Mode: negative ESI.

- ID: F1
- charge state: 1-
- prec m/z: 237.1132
  123.080 2
  133.065 3
  142.992 2
  149.096 100 C10H13O-
  170.987 3
  216.989 15
  237.113 11 precursor
Interpretation: C13H17O4-; most likely C13H18O4 as [M-H]-. No structure assigned. RT = 5.8 min Energy setting: 40.
Structure candidates for C13H18O4 [M-H]-, most likely first: C=CC=CC1(C)CC(C(=O)CC(C)O)C(=O)O1, p=0.12; something else, p=0.88

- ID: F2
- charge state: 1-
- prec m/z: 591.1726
  59.013 4
  119.013 4
  147.009 3
  149.024 14 C8H5O3-
  164.047 13 C9H8O3-•
  175.003 31
  190.026 84 C10H6O4-•
  191.037 3
  205.019 3
  205.050 100 C11H9O4-
  206.058 4
  208.040 3
  217.927 6
  221.081 4
  223.061 30 C11H11O5-
  247.061 10
  265.072 10
  295.083 4
  325.093 8
  367.103 36
  385.115 4
  591.168 15 precursor
Interpretation: Ion formula C28H31O14-; adduct and structure open. RT = 5.6 min Energy setting: 40.

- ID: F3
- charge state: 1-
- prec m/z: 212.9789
  144.990 4
  164.998 3
  168.966 3
  168.989 100 C3F7-
  172.987 3
  192.993 8
  193.012 2
Interpretation: PFBA, O=C(O)C(F)(F)C(F)(F)C(F)(F)F; C4HF7O2, [M-H]-. No standard was run. RT = 5.6 min Energy setting: 40.
Structure candidates for C4HF7O2 [M-H]-, most likely first: PFBA, O=C(O)C(F)(F)C(F)(F)C(F)(F)F, p=0.93; something else, p=0.07

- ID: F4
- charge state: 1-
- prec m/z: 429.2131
  59.013 100 C2H3O2-
  71.013 26 C3H3O2-
  85.029 6 C4H5O2-
  89.023 41 C3H5O3-
  99.045 6 C5H7O2-
  101.023 19 C4H5O3-
  113.023 14 C5H5O3-
  119.034 22 C4H7O4-
  143.035 4
  161.046 5
  161.133 15 C12H17-
  179.055 12 C6H11O6-
  190.993 4
  205.011 3
  205.123 45 C13H17O2-
  216.991 4
  249.113 45
  256.986 3
  300.966 5
  301.008 11
  385.191 4
  387.207 4
Interpretation: Ion formula C21H33O9-; adduct and structure open. RT = 5.7 min Energy setting: 40.

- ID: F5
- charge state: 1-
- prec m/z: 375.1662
  57.033 10 C3H5O-
  59.013 35 C2H3O2-
  71.013 21 C3H3O2-
  73.028 11 C3H5O2-
  85.028 10 C4H5O2-
  89.023 14 C3H5O3-
  95.049 24 C6H7O-
  101.023 12 C4H5O3-
  113.023 9 C5H5O3-
  137.096 10 C9H13O-
  145.086 17 C7H13O3-
  151.112 52 C10H15O-
  169.123 11 C10H17O2-
  195.102 100 C11H15O3-
  209.129 28
  218.011 10
  221.128 10
  239.129 14
  261.187 21
  307.143 36
  334.998 10
  357.263 9
Interpretation: Ion formula C17H27O9-; adduct and structure open. RT = 5.8 min Energy setting: 40.

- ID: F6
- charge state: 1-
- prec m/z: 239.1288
  57.033 37 C3H5O-
  69.033 3 C4H5O-
  71.050 2
  109.065 8 C7H9O-
  120.058 1
  123.080 15 C8H11O-
  125.096 4 C8H13O-
  135.080 3 C9H11O-
  137.096 8 C9H13O-
  149.096 2 C10H13O-
  151.112 13 C10H15O-
  154.994 1
  177.128 2
  178.992 6
  179.107 3 C11H15O2-
  190.992 4
  195.109 1
  195.138 45 C12H19O2-
  199.001 4
  218.989 4
  219.009 2
  239.129 100 precursor
Interpretation: C13H19O4-; most likely C13H20O4 as [M-H]-. No structure assigned. RT = 5.8 min Energy setting: 40.

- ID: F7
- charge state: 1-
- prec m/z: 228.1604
  160.106 1
  167.143 20 C11H19O-
  179.995 1
  184.171 1
  207.991 1
  209.003 1
  210.149 5 C12H20NO2-
  211.134 31 C12H19O3-
  228.160 100 precursor
Interpretation: C12H22NO3-; most likely C12H23NO3 as [M-H]-. No structure assigned. RT = 6.1 min Energy setting: 40.
Structure candidates for C12H23NO3 [M-H]-, most likely first: 12-amino-12-oxododecanoic acid, NC(=O)CCCCCCCCCCC(=O)O (in silico), p=0.12; something else, p=0.88

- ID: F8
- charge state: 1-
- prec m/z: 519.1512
  57.034 9 C3H5O-
  59.013 21 C2H3O2-
  71.013 16 C3H3O2-
  85.029 11 C4H5O2-
  101.024 8 C4H5O3-
  113.024 16 C5H5O3-
  121.029 13 C7H5O2-
  139.112 5 C9H15O-
  147.046 7
  149.024 85 C8H5O3-
  151.040 13 C8H7O3-
  164.047 64 C9H8O3-•
  175.005 14
  190.026 30 C10H6O4-•
  205.050 35 C11H9O4-
  209.131 10
  223.061 100 C11H11O5-
  227.805 7
  300.996 59
  436.903 6
  475.162 66
Interpretation: Ion formula C25H27O12-; adduct and structure open. RT = 5.6 min Energy setting: 40.

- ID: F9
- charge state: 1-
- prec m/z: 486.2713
  54.029 4
  59.013 7 C2H3O2-
  71.013 6 C3H3O2-
  85.029 3
  89.024 2
  101.024 5 C4H5O3-
  113.024 3
  130.086 92 C6H12NO2-
  161.047 2
  216.149 6
  216.175 4
  300.982 2
  486.268 100 precursor
Interpretation: C24H40NO9-; most likely C24H41NO9 as [M-H]-. No structure assigned. Likely class: Carboxylic acids and derivatives. RT = 6.1 min Energy setting: 40.

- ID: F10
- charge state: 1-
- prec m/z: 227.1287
  92.995 3
  128.995 4
  130.983 12
  140.995 16
  142.992 5
  158.978 14
  159.004 3
  159.102 3
  162.998 5
  165.128 21 C11H17O-
  166.992 4
  176.995 5
  178.992 31
  183.138 100 C11H19O2-
  186.999 7
  187.017 3
  198.999 5
  206.987 27
  207.006 9
  209.118 10 C12H17O3-
  217.036 3
  227.128 49 precursor
Interpretation: C12H19O4-; most likely C12H20O4 as [M-H]-. No structure assigned. RT = 6.3 min Energy setting: 40.

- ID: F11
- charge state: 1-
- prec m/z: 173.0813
  57.033 3
  83.049 8 C5H7O-
  104.995 7
  109.065 3
  111.080 100 C7H11O-
  125.001 3
  129.091 8 C7H13O2-
  131.090 3
  132.990 9
  144.990 2
  152.996 16
  153.015 2
  173.081 80 precursor
Interpretation: C8H13O4-; most likely C8H14O4 as [M-H]-. No structure assigned. RT = 5.7 min Energy setting: 40.
Structure candidates for C8H14O4 [M-H]-, most likely first: Suberic acid, O=C(O)CCCCCCC(=O)O, p=0.43; something else, p=0.57

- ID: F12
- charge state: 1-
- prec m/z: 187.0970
  57.033 3
  97.065 9 C6H9O-
  116.995 7
  123.080 5 C8H11O-
  125.096 100 C8H13O-
  143.107 2
  166.992 6
  169.086 5 C9H13O3-
  187.097 82 precursor
Interpretation: Azelaic acid, O=C(O)CCCCCCCC(=O)O; C9H16O4, [M-H]-. No standard was run. Likely class: Fatty Acyls. RT = 5.8 min Energy setting: 40.
Structure candidates for C9H16O4 [M-H]-, most likely first: Azelaic acid, O=C(O)CCCCCCCC(=O)O, p=0.91; something else, p=0.09

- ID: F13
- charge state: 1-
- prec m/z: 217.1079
  120.991 1
  127.112 2 C8H15O-
  128.995 7
  132.990 2
  137.096 2 C9H13O-
  140.995 3
  146.989 2
  149.003 4
  152.996 2
  153.016 2
  155.107 26 C9H15O2-
  156.991 6
  166.992 2
  168.992 3
  171.102 34 C9H15O3-
  176.998 11
  177.017 2
  188.999 3
  196.986 3
  197.005 14
  199.097 5 C10H15O4-
  217.108 100 precursor
Interpretation: Ion formula C10H17O5-; adduct and structure open. RT = 5.7 min Energy setting: 40.

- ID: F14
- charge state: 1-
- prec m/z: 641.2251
  68.997 16 C3HO2-
  138.032 31
  153.021 15 C5H2FN4O-
  153.056 25 C5H10FO4-
  165.020 15
  166.028 20
  168.044 41
  171.940 14
  176.012 21
  177.020 16
  181.052 13
  192.044 29
  193.015 24
  207.069 52 C6H9F2N4O2-
  208.040 38 C10H7FNO3-
  213.764 15
  223.060 100
  224.070 19
  300.987 51
  311.078 15
  641.218 62 precursor
Interpretation: Level 4: C24H32F2N10O9 | [M-H]-. RT = 5.7 min Energy setting: 40.

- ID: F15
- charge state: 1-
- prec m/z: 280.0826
  71.013 4 C3H3O2-
  72.008 7 C2H2NO2-
  91.055 7 C7H7-
  96.008 3
  99.008 5 C4H3O3-
  109.016 74 C5H3NO2-•
  114.019 4
  118.065 12 C8H8N-
  147.044 28 C9H7O2-
  154.902 3
  164.071 100 C9H10NO2-
  174.094 7
  175.078 3
  176.071 25 C10H10NO2-
  200.073 7
  218.084 4
  240.001 3
  244.036 4
  244.061 90
  260.008 3
  262.072 44
  280.085 12
Interpretation: C13H14NO6-; most likely C13H15NO6 as [M-H]-. No structure assigned. Likely class: Carboxylic acids and derivatives. RT = 5.6 min Energy setting: 40.
Structure candidates for C13H15NO6 [M-H]-, most likely first: O=C(O)CC(O)C(=O)NC(Cc1ccccc1)C(=O)O (in silico), p=0.12; O=C(CC(O)C(=O)O)NC(Cc1ccccc1)C(=O)O (in silico), p=0.07; something else, p=0.81

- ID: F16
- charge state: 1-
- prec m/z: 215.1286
  116.995 6
  128.995 5
  153.128 36 C10H17O-
  164.995 2
  166.992 11
  167.010 1
  171.138 1
  175.000 1
  186.998 2
  194.987 17
  195.006 2
  197.118 52 C11H17O3-
  215.128 100 precursor
Interpretation: C11H19O4-; most likely C11H20O4 as [M-H]-. No structure assigned. RT = 6.2 min Energy setting: 40.
Structure candidates for C11H20O4 [M-H]-, most likely first: Undecanedioic acid, O=C(O)CCCCCCCCCC(=O)O, p=0.29; something else, p=0.71

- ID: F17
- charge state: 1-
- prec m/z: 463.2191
  59.013 8 C2H3O2-
  71.013 6 C3H3O2-
  75.008 5 C2H3O3-
  85.029 6 C4H5O2-
  102.948 5
  113.024 12 C5H5O3-
  146.939 6
  167.145 5
  202.995 5
  213.149 51 C12H21O3-
  214.995 6
  216.826 9
  216.852 7
  230.990 5
  249.065 7
  250.997 7
  255.009 7
  275.015 6
  299.000 6
  300.995 7
  443.013 7
  463.217 100 precursor
Interpretation: Ion formula C21H35O11-; adduct and structure open. RT = 6.0 min Energy setting: 40.

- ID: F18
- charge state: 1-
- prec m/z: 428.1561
  59.013 11 C2H3O2-
  71.013 6 C3H3O2-
  73.029 3
  78.034 5 C5H4N-
  86.111 3
  89.024 4
  101.024 7 C4H5O3-
  113.024 4
  122.024 100 C6H4NO2-
  136.039 57 C7H6NO2-
  164.036 9
  171.103 5 C9H15O3-
  217.259 2
  224.057 5
  259.729 3
  280.781 3
  300.977 6
  340.397 3
  348.765 2
  396.090 3
  400.872 3
  428.155 62 precursor
Interpretation: C19H26NO10-; most likely C19H27NO10 as [M-H]-. No structure assigned. RT = 5.6 min Energy setting: 40.

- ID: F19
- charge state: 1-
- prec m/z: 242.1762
  146.960 2
  174.956 2
  181.159 20 C12H21O-
  198.186 2 C12H24NO-
  224.165 4 C13H22NO2-
  225.149 31 C13H21O3-
  242.176 100 precursor
Interpretation: C13H24NO3-; most likely C13H25NO3 as [M-H]-. No structure assigned. Likely class: Fatty Acyls. RT = 6.3 min Energy setting: 40.
Structure candidates for C13H25NO3 [M-H]-, most likely first: 13-amino-13-oxotridecanoic acid, NC(=O)CCCCCCCCCCCC(=O)O (in silico), p=0.17; something else, p=0.83

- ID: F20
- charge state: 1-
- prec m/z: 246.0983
  71.013 5 C3H3O2-
  96.007 4
  98.024 2
  109.016 33 C5H3NO2-•
  114.020 3
  114.091 5 C6H12NO-
  115.004 2
  130.086 100 C6H12NO2-
  138.093 2
  140.107 15 C8H14NO-
  142.086 17 C7H12NO2-
  166.086 13 C9H12NO2-
  184.099 5
  186.076 5 C8H12NO4-
  204.088 3
  205.996 2
  210.054 2
  210.076 59 C10H12NO4-
  228.087 29 C10H14NO5-
  246.098 19 precursor
Interpretation: C10H16NO6-; most likely C10H17NO6 as [M-H]-. No structure assigned. Likely class: Carboxylic acids and derivatives. RT = 5.6 min Energy setting: 40.
Structure candidates for C10H17NO6 [M-H]-, most likely first: CCC(C)C(NC(=O)CC(O)C(=O)O)C(=O)O, p=0.23; CCC(C)C(NC(=O)C(O)CC(=O)O)C(=O)O (in silico), p=0.05; something else, p=0.72

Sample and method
Species: Triticum aestivum
MS platform: Thermo Q Exactive HF-X Orbitrap
Material: grain
Method: negative polarity, C18
Extract: 80% methanol
Strain: Zhoumai 22
Sample metadata: cultivar: ZM22; sample source: wheat grains
Project: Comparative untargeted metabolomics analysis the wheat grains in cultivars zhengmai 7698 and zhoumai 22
